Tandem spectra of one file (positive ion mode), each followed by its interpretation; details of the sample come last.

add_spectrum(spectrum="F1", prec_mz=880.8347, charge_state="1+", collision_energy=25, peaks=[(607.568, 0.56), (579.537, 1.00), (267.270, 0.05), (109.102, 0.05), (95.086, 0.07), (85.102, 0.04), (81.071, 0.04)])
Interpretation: Level 3: TG 52:0 | C55H106O6 | [M+NH4]+. Only the total of carbons and double bonds is known. Retention time: 16.5 min.
Assigned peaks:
  81.071 = C6H9+
  85.102 = C6H13+
  95.086 = C7H11+
  109.102 = C8H13+
  267.270 = C18H35O+

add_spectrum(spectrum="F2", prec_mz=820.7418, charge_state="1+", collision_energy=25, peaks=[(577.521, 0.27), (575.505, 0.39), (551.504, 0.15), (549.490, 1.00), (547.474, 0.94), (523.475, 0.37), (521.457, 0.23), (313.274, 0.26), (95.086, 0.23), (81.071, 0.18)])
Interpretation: Level 3: TG 48:2 | C51H94O6 | [M+NH4]+. Retention time: 16.5 min.
Assigned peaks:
  81.071 = C6H9+
  95.086 = C7H11+
  523.475 = C33H63O4+
  547.474 = C35H63O4+
  549.490 = C35H65O4+

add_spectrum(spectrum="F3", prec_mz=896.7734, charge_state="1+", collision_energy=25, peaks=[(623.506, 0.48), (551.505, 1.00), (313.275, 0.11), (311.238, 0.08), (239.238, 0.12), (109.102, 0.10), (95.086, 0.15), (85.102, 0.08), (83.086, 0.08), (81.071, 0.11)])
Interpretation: Level 3: TG 54:6 | C57H98O6 | [M+NH4]+. Retention time: 16.6 min.
Assigned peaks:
  81.071 = C6H9+
  83.086 = C6H11+
  85.102 = C6H13+
  95.086 = C7H11+
  109.102 = C8H13+
  623.506 = C41H67O4+

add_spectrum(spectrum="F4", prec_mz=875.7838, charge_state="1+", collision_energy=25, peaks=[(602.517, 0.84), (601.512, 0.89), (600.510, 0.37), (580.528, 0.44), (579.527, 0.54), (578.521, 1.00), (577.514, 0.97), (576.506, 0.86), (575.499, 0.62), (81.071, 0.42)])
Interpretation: Tentative composition C54H103N2O6+. Retention time: 16.6 min.
Assigned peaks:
  81.071 = C6H9+
  578.521 = C36H68NO4+
  601.512 = C38H67NO4+•
  602.517 = C38H68NO4+
Ranked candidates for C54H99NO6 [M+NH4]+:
  7% CCCCCC=CCC=CCCCCCCCC(=O)OC(COC(=O)CCCCCCCC=CCCCCCCCN)COC(=O)CCCCCCCCCCCCCCC (in silico)
  4% CCCCCC=CCC=CCCCCCCCC(=O)OCC(COC(=O)CCCCCCCC=CCCCCCCCN)OC(=O)CCCCCCCCCCCCCCC (in silico)
  89% not listed

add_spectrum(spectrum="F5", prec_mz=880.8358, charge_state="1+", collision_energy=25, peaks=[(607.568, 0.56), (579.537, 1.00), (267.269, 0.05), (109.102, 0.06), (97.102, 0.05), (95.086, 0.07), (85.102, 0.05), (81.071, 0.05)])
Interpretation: triacylglycerol; TG 52:0; C55H106O6; [M+NH4]+. Retention time: 16.6 min.
Assigned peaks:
  81.071 = C6H9+
  85.102 = C6H13+
  95.086 = C7H11+
  97.102 = C7H13+
  109.102 = C8H13+

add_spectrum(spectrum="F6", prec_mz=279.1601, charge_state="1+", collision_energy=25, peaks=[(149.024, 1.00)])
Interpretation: Ion formula C16H23O4+; adduct and structure open. Likely class: Benzene and substituted derivatives. Retention time: 16.6 min.
Assigned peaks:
  149.024 = C8H5O3+

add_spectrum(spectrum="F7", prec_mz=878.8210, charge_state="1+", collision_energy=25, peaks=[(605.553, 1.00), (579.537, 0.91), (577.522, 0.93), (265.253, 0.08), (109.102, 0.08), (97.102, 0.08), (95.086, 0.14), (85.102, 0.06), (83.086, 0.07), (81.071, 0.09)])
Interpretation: Lipid: TG 52:1 (C55H104O6, [M+NH4]+). Retention time: 16.7 min.
Assigned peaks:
  81.071 = C6H9+
  83.086 = C6H11+
  85.102 = C6H13+
  95.086 = C7H11+
  97.102 = C7H13+
  109.102 = C8H13+
  577.522 = C37H69O4+
  579.537 = C37H71O4+
  605.553 = C39H73O4+

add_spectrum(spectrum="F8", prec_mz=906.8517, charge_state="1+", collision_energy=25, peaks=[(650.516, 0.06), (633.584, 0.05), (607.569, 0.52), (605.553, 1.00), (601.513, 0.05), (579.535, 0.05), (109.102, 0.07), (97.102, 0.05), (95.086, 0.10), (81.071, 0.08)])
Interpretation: Level 3: TG 54:1 | C57H108O6 | [M+NH4]+. Sum composition; the individual chains are not resolved. Retention time: 16.7 min.
Assigned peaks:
  81.071 = C6H9+
  95.086 = C7H11+
  97.102 = C7H13+
  109.102 = C8H13+
  605.553 = C39H73O4+
  607.569 = C39H75O4+

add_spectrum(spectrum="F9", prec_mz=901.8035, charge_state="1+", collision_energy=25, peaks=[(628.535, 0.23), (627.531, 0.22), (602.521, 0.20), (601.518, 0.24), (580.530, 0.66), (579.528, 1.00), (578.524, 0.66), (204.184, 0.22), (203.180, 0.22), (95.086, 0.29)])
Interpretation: Ion formula C56H105N2O6+; adduct and structure open. Another ion of the same compound would help confirm this. Retention time: 16.7 min.
Assigned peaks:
  95.086 = C7H11+
  602.521 = C38H68NO4+
  628.535 = C40H70NO4+

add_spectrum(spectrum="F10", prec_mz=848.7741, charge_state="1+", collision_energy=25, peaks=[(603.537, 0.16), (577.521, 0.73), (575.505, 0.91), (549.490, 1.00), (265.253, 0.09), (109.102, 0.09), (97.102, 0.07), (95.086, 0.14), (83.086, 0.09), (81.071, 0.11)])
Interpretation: triacylglycerol; TG 50:2; C53H98O6; [M+NH4]+. Only the total of carbons and double bonds is known. Retention time: 16.7 min.
Assigned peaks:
  81.071 = C6H9+
  83.086 = C6H11+
  95.086 = C7H11+
  97.102 = C7H13+
  109.102 = C8H13+

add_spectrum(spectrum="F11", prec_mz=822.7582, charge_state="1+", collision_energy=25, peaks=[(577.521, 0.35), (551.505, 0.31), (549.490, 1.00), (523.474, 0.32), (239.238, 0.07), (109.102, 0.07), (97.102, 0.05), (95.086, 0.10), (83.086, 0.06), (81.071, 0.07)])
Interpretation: Lipid: TG 48:1 (C51H96O6, [M+NH4]+). Retention time: 16.7 min.
Assigned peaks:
  81.071 = C6H9+
  83.086 = C6H11+
  95.086 = C7H11+
  97.102 = C7H13+
  109.102 = C8H13+

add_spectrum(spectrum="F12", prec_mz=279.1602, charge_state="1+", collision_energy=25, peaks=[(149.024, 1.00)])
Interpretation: Ion formula C16H23O4+; adduct and structure open. Likely class: Benzene and substituted derivatives. Retention time: 16.8 min.
Assigned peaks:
  149.024 = C8H5O3+

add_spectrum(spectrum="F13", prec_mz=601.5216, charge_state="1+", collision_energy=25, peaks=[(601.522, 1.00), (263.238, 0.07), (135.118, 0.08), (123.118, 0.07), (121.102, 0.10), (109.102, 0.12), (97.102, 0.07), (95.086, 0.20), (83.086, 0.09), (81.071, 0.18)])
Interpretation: Ion C39H69O4+, likely [M+H-H2O]+ of C39H70O5; structure open. Likely class: Glycerolipids. Retention time: 16.8 min.
Assigned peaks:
  81.071 = C6H9+
  83.086 = C6H11+
  95.086 = C7H11+
  97.102 = C7H13+
  109.102 = C8H13+
  121.102 = C9H13+
  123.118 = C9H15+
  135.118 = C10H15+
  263.238 = C18H31O+
  601.522 = precursor

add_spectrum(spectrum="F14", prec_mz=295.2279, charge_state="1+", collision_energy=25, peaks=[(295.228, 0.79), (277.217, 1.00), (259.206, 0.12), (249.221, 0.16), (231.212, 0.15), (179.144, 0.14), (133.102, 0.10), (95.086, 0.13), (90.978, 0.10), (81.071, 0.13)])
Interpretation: Ion formula C18H31O3+; adduct and structure open. Retention time: 16.9 min.
Assigned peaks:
  81.071 = C6H9+
  95.086 = C7H11+
  133.102 = C10H13+
  179.144 = C12H19O+
  231.212 = C17H27+ (loss of CH2O2 + H2O)
  277.217 = C18H29O2+ (loss of H2O)
  295.228 = precursor

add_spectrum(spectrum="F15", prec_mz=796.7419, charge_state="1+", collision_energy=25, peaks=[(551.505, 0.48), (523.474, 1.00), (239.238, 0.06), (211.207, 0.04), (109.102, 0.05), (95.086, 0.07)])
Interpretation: Lipid: TG 46:0 (C49H94O6, [M+NH4]+). Retention time: 16.9 min.
Assigned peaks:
  95.086 = C7H11+
  109.102 = C8H13+
  211.207 = C14H27O+

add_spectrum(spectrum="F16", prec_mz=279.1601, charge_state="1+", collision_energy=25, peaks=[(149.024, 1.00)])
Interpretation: Ion formula C16H23O4+; adduct and structure open. Likely class: Benzene and substituted derivatives. Retention time: 16.9 min.
Assigned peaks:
  149.024 = C8H5O3+

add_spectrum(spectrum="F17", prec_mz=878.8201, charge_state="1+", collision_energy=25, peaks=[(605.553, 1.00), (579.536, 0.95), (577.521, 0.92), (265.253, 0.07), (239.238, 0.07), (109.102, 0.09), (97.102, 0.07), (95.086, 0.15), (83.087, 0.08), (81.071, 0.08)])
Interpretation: Level 3: TG 52:1 | C55H104O6 | [M+NH4]+. Retention time: 16.9 min.
Assigned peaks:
  81.071 = C6H9+
  83.087 = C6H11+
  95.086 = C7H11+
  97.102 = C7H13+
  109.102 = C8H13+
  239.238 = C16H31O+
  605.553 = C39H73O4+

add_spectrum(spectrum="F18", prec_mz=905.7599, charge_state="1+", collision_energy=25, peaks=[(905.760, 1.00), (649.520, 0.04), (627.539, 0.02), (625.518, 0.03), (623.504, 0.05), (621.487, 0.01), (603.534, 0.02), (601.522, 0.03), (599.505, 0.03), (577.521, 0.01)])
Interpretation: Tentative composition C57H102NaO6+. Retention time: 16.9 min.
Assigned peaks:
  577.521 = C35H70NaO4+
  599.505 = C37H68NaO4+
  623.504 = C39H68NaO4+
  649.520 = C41H70NaO4+
  905.760 = precursor

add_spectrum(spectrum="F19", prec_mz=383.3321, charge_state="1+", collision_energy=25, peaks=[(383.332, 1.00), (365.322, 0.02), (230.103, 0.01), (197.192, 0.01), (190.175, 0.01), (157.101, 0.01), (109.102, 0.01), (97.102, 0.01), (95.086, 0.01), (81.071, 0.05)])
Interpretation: Ion formula C27H43O+; adduct and structure open. Retention time: 16.9 min.
Assigned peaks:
  81.071 = C6H9+
  95.086 = C7H11+
  97.102 = C7H13+
  109.102 = C8H13+
  197.192 = C13H25O+
  383.332 = precursor
Ranked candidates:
  48% 3,5-cholestadien-7-one, CC(C)CCCC(C)C1CCC2C3C(=O)C=C4C=CCCC4(C)C3CCC12C as [M+H]+
  14% CC(C)CCCC(C)C1CCC2C3=CC=C4CC(=O)CCC4(C)C3CCC21C as [M+H]+
  7% 7-Oxocholesterol, CC(C)CCCC(C)C1CCC2C3C(=O)C=C4CC(O)CCC4(C)C3CCC12C as [M+H-H2O]+
  4% CC(C)CCCC(C)C1CCC2C3C(C=O)=C4C=CCCC4(C)C3CCC12C as [M+H]+
  27% not listed

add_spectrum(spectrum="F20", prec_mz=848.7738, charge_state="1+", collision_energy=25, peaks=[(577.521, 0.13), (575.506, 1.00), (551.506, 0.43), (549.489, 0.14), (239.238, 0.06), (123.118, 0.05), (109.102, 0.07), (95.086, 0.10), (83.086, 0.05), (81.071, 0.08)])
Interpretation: Level 3: TG 50:2 | C53H98O6 | [M+NH4]+. Sum composition; the individual chains are not resolved. Retention time: 17.0 min.
Assigned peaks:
  81.071 = C6H9+
  83.086 = C6H11+
  95.086 = C7H11+
  109.102 = C8H13+
  123.118 = C9H15+
  551.506 = C35H67O4+

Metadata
Organism or sample type: Mus musculus
MS platform: Thermo Q Exactive Plus Orbitrap
Sample metadata: genotype: wild type; time: 16 weeks; method: positive mode, reversed phase C18; treatment: normal diet; material: liver; chromatography: Reversed phase; ACQUITY UPLC CSH C18 (100 x 2.1mm,1.7um)
Project: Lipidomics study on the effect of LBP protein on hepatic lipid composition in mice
